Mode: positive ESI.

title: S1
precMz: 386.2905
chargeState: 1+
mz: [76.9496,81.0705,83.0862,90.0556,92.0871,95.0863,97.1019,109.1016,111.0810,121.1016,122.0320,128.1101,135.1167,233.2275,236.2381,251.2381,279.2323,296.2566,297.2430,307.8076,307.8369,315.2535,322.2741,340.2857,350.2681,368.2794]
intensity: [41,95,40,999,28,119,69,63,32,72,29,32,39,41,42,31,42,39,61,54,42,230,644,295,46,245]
assignment: [null,"C6H9+","C6H11+","C3H8NO2+",null,"C7H11+","C7H13+","C8H13+",null,"C9H13+",null,null,null,"C17H29+","C16H30N+",null,"C18H31O2+",null,"C18H33O3+",null,null,"C18H35O4+","C20H36NO2+","C20H38NO3+",null,null]
C21H40NO5+; most likely C21H39NO5 as [M+H]+. No structure assigned. Estimated probability 0.98. tR 5.7 min.
Ranked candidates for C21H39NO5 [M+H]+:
- 0.19 18-[[(1S)-1-carboxyethyl]amino]-18-oxooctadecanoic acid, CC(NC(=O)CCCCCCCCCCCCCCCCC(=O)O)C(=O)O (in silico)
- 0.81 none of these

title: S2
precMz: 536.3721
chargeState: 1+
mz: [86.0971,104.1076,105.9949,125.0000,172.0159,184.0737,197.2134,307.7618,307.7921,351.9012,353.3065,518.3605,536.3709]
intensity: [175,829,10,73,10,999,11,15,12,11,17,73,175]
assignment: ["C5H12N+","C5H14NO+",null,"C2H6O4P+",null,"C5H15NO4P+",null,null,null,null,null,null,"C27H55NO7P+ (precursor)"]
Lipid: LPC 19:1 (C27H54NO7P, [M+H]+). tR 6.4 min.

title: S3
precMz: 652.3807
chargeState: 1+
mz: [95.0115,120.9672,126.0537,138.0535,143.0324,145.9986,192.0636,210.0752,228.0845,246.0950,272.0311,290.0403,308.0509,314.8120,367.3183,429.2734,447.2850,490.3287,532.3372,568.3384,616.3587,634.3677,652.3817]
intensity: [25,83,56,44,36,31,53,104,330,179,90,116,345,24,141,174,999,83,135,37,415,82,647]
assignment: [null,null,null,null,null,null,null,null,null,"C11H14F2NO3+",null,null,null,null,null,null,"C26H37F2N2O2+",null,null,null,"C35H44F2N7O+","C35H46F2N7O2+","C35H48F2N7O3+ (precursor)"]
Formula only (level 4): C35H47F2N7O3, [M+H]+. tR 6.4 min.

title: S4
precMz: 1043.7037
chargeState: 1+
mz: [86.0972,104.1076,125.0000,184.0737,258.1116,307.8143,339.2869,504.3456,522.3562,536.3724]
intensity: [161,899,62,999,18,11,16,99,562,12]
assignment: ["C5H12N+","C5H14NO+","C2H6O4P+","C5H15NO4P+",null,null,null,"C26H51NO6P+",null,null]
Composition C52H105N2O14P2+; not identified further. Class: Glycerophospholipids. Estimated probability 0.99. tR 6.0 min.

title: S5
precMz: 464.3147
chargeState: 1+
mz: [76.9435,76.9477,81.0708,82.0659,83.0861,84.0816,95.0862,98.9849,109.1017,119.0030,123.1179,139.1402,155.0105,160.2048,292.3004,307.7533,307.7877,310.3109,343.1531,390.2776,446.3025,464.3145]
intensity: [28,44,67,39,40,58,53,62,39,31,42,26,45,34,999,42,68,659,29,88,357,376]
assignment: [null,null,"C6H9+","C5H8N+","C6H11+","C5H10N+","C7H11+","H4O4P+","C8H13+",null,"C9H15+",null,"C3H8O5P+",null,"C20H38N+",null,null,"C20H40NO+",null,"C20H41NO4P+",null,"C23H47NO6P+ (precursor)"]
[M+H]+ of LPE O-18:2, C23H46NO6P; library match, given at the level the spectrum supports. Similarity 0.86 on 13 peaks. tR 6.2 min.

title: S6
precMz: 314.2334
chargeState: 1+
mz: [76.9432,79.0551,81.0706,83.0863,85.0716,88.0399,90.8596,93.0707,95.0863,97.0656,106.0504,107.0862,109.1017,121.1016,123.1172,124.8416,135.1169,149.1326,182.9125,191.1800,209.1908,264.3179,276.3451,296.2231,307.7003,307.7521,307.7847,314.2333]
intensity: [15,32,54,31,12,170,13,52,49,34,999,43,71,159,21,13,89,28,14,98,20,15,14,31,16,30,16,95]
assignment: [null,null,"C6H9+",null,null,"C3H6NO2+",null,"C7H9+","C7H11+",null,"C3H8NO3+","C8H11+","C8H13+","C9H13+",null,null,"C10H15+",null,null,"C14H23+",null,null,null,null,null,null,null,"C17H32NO4+ (precursor)"]
Composition C17H32NO4+; not identified further. Class: Carboxylic acids and derivatives. Estimated probability 1.00. tR 5.6 min.

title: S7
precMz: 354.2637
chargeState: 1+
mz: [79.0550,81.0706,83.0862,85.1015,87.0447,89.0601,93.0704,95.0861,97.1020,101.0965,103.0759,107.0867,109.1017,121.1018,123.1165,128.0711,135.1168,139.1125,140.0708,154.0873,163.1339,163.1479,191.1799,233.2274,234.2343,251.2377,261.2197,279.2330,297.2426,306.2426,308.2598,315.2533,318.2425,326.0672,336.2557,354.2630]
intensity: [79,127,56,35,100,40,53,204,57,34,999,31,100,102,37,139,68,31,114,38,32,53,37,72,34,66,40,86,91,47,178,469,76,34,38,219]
assignment: ["C6H7+","C6H9+","C6H11+",null,"C4H7O2+",null,"C7H9+","C7H11+","C7H13+",null,"C5H11O2+",null,"C8H13+","C9H13+",null,"C6H10NO2+","C10H15+",null,"C7H10NO2+",null,null,"C12H19+",null,"C17H29+",null,"C17H31O+",null,"C18H31O2+","C18H33O3+",null,"C19H34NO2+","C18H35O4+",null,null,null,"C20H36NO4+ (precursor)"]
Tentative composition C20H36NO4+. Estimated probability 0.72. tR 5.5 min.

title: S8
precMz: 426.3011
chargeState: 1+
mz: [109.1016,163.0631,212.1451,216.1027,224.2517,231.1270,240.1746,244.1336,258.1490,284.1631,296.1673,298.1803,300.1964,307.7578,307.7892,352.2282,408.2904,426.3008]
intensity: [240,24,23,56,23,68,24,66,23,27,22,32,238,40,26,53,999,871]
assignment: ["C8H13+",null,null,"C13H14NO2+",null,null,null,"C15H18NO2+",null,null,null,null,"C19H26NO2+",null,null,"C23H30NO2+","C27H38NO2+","C27H40NO3+ (precursor)"]
Composition C27H40NO3+; not identified further. Estimated probability 0.99. tR 6.9 min.

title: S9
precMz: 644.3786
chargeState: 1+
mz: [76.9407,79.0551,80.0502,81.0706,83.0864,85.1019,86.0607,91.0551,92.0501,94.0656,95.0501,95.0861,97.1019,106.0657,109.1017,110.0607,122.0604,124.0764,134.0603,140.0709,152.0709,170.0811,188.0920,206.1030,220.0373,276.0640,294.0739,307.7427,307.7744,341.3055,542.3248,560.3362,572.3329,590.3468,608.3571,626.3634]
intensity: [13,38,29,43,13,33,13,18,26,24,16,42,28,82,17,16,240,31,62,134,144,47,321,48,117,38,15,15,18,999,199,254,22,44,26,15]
assignment: [null,null,null,"C6H9+",null,null,null,null,null,null,null,"C7H11+",null,"C7H8N+",null,null,"C7H8NO+",null,"C8H8NO+","C7H10NO2+","C8H10NO2+","C8H12NO3+","C8H14NO4+","C8H16NO5+","C7H11NO5P+",null,null,null,null,"C21H41O3+","C28H49NO7P+","C28H51NO8P+",null,"C29H53NO9P+",null,null]
C29H59NO12P+; most likely C29H58NO12P as [M+H]+. No structure assigned. Estimated probability 0.92. tR 6.2 min.
Ranked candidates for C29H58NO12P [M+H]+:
- 0.32 CCCCCCCCCCCCCCCCCC(=O)OCC(O)COP(=O)(O)OCCNCC1(O)OCC(O)C(O)C1O
- 0.17 CCCCCCCCCCCCCCCCCC(=O)OC(CO)COP(=O)(O)OCCNCC1(O)OCC(O)C(O)C1O
- 0.51 none of these

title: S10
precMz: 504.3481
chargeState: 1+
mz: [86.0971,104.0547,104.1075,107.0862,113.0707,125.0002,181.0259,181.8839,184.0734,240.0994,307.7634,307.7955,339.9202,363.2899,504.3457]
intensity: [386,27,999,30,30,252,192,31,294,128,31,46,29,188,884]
assignment: ["C5H12N+",null,"C5H14NO+",null,null,"C2H6O4P+",null,null,"C5H15NO4P+",null,null,null,null,"C23H39O3+","C26H51NO6P+ (precursor)"]
C26H51NO6P+; most likely C26H50NO6P as [M+H]+. No structure assigned. Class: Glycerophospholipids. Estimated probability 0.92. tR 5.7 min.

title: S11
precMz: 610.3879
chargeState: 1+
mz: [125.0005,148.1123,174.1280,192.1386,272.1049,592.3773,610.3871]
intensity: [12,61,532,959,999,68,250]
assignment: [null,"C10H14N+","C12H16N+","C12H18NO+","C12H19NO4P+","C33H55NO6P+","C33H57NO7P+ (precursor)"]
Level 4: C33H56NO7P | [M+H]+. tR 6.8 min.

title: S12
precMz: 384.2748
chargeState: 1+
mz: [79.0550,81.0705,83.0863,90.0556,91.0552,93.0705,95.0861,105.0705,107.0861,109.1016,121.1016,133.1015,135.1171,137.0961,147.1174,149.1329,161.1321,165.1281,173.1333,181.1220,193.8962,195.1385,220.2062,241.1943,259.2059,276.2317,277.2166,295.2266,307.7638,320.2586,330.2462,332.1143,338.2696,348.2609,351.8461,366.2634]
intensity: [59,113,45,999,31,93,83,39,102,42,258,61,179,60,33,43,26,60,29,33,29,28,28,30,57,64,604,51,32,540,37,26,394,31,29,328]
assignment: ["C6H7+","C6H9+","C6H11+","C3H8NO2+",null,"C7H9+","C7H11+",null,"C8H11+","C8H13+","C9H13+","C10H13+","C10H15+","C9H13O+",null,"C11H17+",null,"C11H17O+",null,null,null,null,null,null,"C18H27O+",null,"C18H29O2+",null,null,"C20H34NO2+",null,null,"C20H36NO3+",null,null,null]
C21H38NO5+; most likely C21H37NO5 as [M+H]+. No structure assigned. Estimated probability 0.80. tR 5.4 min.

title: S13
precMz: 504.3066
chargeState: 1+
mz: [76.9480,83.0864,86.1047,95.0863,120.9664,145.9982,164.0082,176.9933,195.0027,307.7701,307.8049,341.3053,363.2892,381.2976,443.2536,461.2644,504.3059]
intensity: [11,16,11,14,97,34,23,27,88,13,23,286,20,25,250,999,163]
assignment: [null,null,null,null,null,"C2H6NNaO3P+","C2H8NNaO4P+","C3H7NaO5P+",null,null,null,"C21H41O3+","C21H40NaO3+","C21H42NaO4+","C21H41NaO6P+","C21H43NaO7P+","C23H48NNaO7P+ (precursor)"]
C23H48NO7P, seen as [M+Na]+: LPE 18:0. Compound class: lysophosphatidylethanolamine. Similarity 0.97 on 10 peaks. tR 6.6 min.

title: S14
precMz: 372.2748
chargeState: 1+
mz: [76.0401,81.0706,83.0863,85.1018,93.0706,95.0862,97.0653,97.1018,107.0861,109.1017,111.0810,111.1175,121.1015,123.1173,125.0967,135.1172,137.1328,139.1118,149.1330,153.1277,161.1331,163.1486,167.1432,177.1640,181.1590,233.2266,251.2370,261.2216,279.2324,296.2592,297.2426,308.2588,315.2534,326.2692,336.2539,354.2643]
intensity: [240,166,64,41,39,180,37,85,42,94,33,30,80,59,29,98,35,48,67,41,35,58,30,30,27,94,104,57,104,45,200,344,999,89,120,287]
assignment: ["C2H6NO2+","C6H9+","C6H11+","C6H13+",null,"C7H11+",null,"C7H13+","C8H11+","C8H13+",null,null,"C9H13+","C9H15+",null,"C10H15+",null,"C9H15O+","C11H17+","C10H17O+",null,"C12H19+",null,null,null,"C17H29+","C17H31O+","C18H29O+","C18H31O2+","C18H34NO2+","C18H33O3+","C19H34NO2+","C18H35O4+","C19H36NO3+","C20H34NO3+","C20H36NO4+"]
C20H38NO5+; most likely C20H37NO5 as [M+H]+. No structure assigned. Estimated probability 0.99. tR 5.5 min.
Ranked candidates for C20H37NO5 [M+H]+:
- 0.23 18-(carboxymethylamino)-18-oxooctadecanoic acid, O=C(O)CCCCCCCCCCCCCCCCC(=O)NCC(=O)O (in silico)
- 0.77 none of these

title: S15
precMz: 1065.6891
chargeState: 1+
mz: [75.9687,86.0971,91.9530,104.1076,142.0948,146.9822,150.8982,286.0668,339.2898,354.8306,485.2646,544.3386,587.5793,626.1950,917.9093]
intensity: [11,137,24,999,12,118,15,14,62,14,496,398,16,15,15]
assignment: [null,"C5H12N+",null,"C5H14NO+",null,"C2H5NaO4P+",null,null,null,null,null,null,null,null,null]
Composition C52H104N2NaO14P2+; not identified further. Class: Glycerophospholipids. Estimated probability 0.99. tR 6.0 min.

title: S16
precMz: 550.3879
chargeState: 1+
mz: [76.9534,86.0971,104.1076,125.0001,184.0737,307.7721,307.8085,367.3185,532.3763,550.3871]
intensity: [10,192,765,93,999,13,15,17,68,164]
assignment: [null,"C5H12N+","C5H14NO+","C2H6O4P+","C5H15NO4P+",null,null,null,"C28H55NO6P+","C28H57NO7P+ (precursor)"]
lysophosphatidylcholine; LPC 20:1; C28H56NO7P; [M+H]+. tR 6.8 min.

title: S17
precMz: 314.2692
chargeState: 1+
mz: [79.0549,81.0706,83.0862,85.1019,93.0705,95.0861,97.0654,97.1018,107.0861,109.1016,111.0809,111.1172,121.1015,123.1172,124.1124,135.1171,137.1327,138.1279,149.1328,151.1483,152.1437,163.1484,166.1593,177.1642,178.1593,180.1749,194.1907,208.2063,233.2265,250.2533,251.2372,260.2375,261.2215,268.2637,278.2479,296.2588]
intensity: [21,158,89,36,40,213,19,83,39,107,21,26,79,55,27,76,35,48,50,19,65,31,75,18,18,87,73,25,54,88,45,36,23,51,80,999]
assignment: [null,"C6H9+","C6H11+",null,"C7H9+","C7H11+",null,"C7H13+",null,"C8H13+",null,null,"C9H13+","C9H15+",null,"C10H15+",null,"C9H16N+","C11H17+",null,"C10H18N+",null,"C11H20N+",null,null,"C12H22N+","C13H24N+",null,"C17H29+","C17H32N+","C17H31O+",null,null,"C17H34NO+","C18H32NO+","C18H34NO2+"]
Composition C18H36NO3+; not identified further. Estimated probability 0.99. tR 5.7 min.

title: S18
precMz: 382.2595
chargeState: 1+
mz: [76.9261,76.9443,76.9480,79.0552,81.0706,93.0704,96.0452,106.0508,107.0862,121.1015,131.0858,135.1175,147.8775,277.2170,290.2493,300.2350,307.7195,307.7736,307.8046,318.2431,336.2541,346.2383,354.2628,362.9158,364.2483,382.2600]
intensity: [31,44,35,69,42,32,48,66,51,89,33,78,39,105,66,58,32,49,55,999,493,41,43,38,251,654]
assignment: [null,null,null,"C6H7+","C6H9+",null,"C5H6NO+","C3H8NO3+","C8H11+","C9H13+",null,"C10H15+",null,"C18H29O2+","C19H32NO+","C20H30NO+",null,null,null,"C20H32NO2+","C20H34NO3+","C21H32NO3+",null,null,"C21H34NO4+","C21H36NO5+ (precursor)"]
Tentative composition C21H36NO5+. Estimated probability 0.89. tR 6.3 min.

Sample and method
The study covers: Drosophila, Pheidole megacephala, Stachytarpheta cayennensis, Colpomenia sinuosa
Acquired on: Q Exactive
Latitude and longitude as deposited: 21.63 N, 158.04 W
Extract: methanol-water (4:1)
Method: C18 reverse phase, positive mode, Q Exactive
Material: insect
Study: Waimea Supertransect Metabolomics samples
